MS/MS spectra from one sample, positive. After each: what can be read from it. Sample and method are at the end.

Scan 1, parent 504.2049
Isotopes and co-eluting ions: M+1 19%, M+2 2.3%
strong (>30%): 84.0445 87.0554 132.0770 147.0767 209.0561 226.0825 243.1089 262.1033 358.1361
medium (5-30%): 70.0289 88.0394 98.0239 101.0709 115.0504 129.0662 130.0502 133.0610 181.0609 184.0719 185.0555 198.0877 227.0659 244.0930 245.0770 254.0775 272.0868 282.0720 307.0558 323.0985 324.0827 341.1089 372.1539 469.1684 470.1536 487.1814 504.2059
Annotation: C18H30N7O10+; most likely C18H29N7O10 as [M+H]+. No structure assigned. Likely class: Polypeptides. RT = 0.8 min Collision energy 32.
Annotated peaks: 70.0289 C3H4NO+; 84.0445 C4H6NO+; 87.0554 C3H7N2O+; 88.0394 C3H6NO2+; 98.0239 C4H4NO2+; 101.0709 C4H9N2O+; 115.0504 C4H7N2O2+; 129.0662 C5H9N2O2+; 130.0502 C5H8NO3+; 132.0770 C4H10N3O2+; 133.0610 C4H9N2O3+; 147.0767 C5H11N2O3+; 181.0609 C8H9N2O3+; 184.0719 C7H10N3O3+; 185.0555 C7H9N2O4+; 198.0877 C8H12N3O3+; 209.0561 C9H9N2O4+; 226.0825 C9H12N3O4+; 227.0659 C9H11N2O5+; 243.1089 C9H15N4O4+; 244.0930 C9H14N3O5+; 245.0770 C9H13N2O6+; 254.0775 C10H12N3O5+; 262.1033 C9H16N3O6+; 282.0720 C11H12N3O6+; 324.0827 C13H14N3O7+; 341.1089 C13H17N4O7+; 358.1361 C13H20N5O7+; 469.1684 C18H25N6O9+; 504.2059 precursor
Candidates for C18H29N7O10 [M+H]+, with the chance of each: NC(=O)CCC(NC(=O)C(CC(=O)O)NC(=O)C(CCC(N)=O)NC(=O)C(N)CC(N)=O)C(=O)O (in silico) (21%); something else (79%)

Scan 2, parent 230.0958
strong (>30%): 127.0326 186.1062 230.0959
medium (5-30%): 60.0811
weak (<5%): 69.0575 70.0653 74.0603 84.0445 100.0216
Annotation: Ergothioneine, C9H15N3O2S, [M+H]+, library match (level 2). SMILES C[N+](C)(C)C(Cc1c[nH]c(=S)[nH]1)C(=O)[O-] Stereochemistry is not determined. Class: Organic acids and derivatives > Carboxylic acids and derivatives. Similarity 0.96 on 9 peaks. RT = 0.8 min Collision energy 32.
Annotated peaks: 60.0811 C3H10N+ protonated trimethylamine; 100.0216 C4H6NS+; 127.0326 C5H7N2S+; 186.1062 C8H16N3S+; 230.0959 precursor

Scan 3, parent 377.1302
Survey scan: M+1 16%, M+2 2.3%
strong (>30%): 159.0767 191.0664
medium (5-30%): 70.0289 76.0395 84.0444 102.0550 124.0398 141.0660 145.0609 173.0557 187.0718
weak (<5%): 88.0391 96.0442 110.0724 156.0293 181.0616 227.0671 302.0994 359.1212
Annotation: C13H21N4O9+; most likely C13H20N4O9 as [M+H]+. No structure assigned. RT = 0.8 min Collision energy 32.
Annotated peaks: 70.0289 C3H4NO+; 76.0395 C2H6NO2+; 84.0444 C4H6NO+; 102.0550 C4H8NO2+; 124.0398 C6H6NO2+; 141.0660 C6H9N2O2+; 145.0609 C5H9N2O3+; 159.0767 C6H11N2O3+; 173.0557 C6H9N2O4+; 187.0718 C7H11N2O4+; 191.0664 C6H11N2O5+; 302.0994 C11H16N3O7+
Candidates for C13H20N4O9 [M+H]+, with the chance of each: NCC(=O)NC(CCC(=O)O)C(=O)NC(CC(=O)O)C(=O)NCC(=O)O (in silico) (11%); something else (89%)

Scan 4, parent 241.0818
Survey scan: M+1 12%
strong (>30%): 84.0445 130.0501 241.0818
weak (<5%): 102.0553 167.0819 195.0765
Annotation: Ion formula C10H13N2O5+; adduct and structure open. Likely class: Carboxylic acids and derivatives. RT = 0.8 min Collision energy 32.
Annotated peaks: 84.0445 C4H6NO+; 130.0501 C5H8NO3+; 241.0818 precursor

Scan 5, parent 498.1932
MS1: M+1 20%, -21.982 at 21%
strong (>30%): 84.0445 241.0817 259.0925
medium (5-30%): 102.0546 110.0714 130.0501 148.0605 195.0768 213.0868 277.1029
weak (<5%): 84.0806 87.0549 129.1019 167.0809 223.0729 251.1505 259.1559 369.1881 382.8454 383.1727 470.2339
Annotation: C17H29N7NaO9+; most likely C17H29N7O9 as [M+Na]+. No structure assigned. Likely class: Polypeptides. This ion alone may not settle the call. RT = 0.8 min Collision energy 32.
Annotated peaks: 84.0445 C4H6NO+; 102.0546 C4H8NO2+; 110.0714 C5H8N3+; 130.0501 C5H8NO3+; 195.0768 C9H11N2O3+; 251.1505 C12H19N4O2+

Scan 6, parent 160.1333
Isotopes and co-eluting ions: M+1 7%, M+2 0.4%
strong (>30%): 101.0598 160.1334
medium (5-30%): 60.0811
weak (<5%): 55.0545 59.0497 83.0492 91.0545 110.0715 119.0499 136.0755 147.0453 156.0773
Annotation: Ion formula C8H18NO2+; adduct and structure open. RT = 0.8 min Collision energy 32.
Annotated peaks: 55.0545 C4H7+; 60.0811 C3H10N+; 83.0492 C5H7O+; 101.0598 C5H9O2+; 160.1334 precursor

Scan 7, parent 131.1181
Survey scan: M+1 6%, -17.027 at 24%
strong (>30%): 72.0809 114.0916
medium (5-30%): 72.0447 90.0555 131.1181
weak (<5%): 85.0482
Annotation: Ion formula C6H15N2O+; adduct and structure open. Likely class: Carboximidic acids and derivatives. Possibly formed in the source. RT = 0.8 min Collision energy 32.
Annotated peaks: 72.0447 C3H6NO+; 72.0809 C4H10N+; 114.0916 C6H12NO+; 131.1181 precursor

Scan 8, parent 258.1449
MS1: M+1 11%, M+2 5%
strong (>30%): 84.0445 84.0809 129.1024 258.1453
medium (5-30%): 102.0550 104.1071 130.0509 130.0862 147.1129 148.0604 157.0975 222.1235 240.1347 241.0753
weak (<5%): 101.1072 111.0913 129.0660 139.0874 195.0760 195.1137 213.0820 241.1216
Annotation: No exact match. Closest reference: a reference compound, NC(CCCCNC(=O)CCC(N)C(=O)O)C(=O)O ([M+H]+ 276.1554), shifted by -18.0106 (-H2O). Ion formula C11H20N3O4+. Treat the relationship as a lead only. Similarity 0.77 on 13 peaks. RT = 0.8 min Collision energy 32.
Annotated peaks: 84.0445 C4H6NO+; 84.0809 C5H10N+; 101.1072 C5H13N2+; 102.0550 C4H8NO2+; 111.0913 C6H11N2+; 129.1024 C6H13N2O+; 130.0509 C5H8NO3+; 130.0862 C6H12NO2+; 147.1129 C6H15N2O2+; 148.0604 C5H10NO4+; 195.1137 C10H15N2O2+; 240.1347 C11H18N3O3+; 258.1453 precursor

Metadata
Species: Homo sapiens
Instrument: Thermo Q Exactive HF-X Orbitrap
Preparation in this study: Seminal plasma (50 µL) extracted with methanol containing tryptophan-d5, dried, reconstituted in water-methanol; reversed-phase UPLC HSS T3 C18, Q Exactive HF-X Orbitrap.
Run details: clinical group: low semen quality; material: seminal plasma; birth outcome: Not-live birth; seminal quality: LSQ
Title: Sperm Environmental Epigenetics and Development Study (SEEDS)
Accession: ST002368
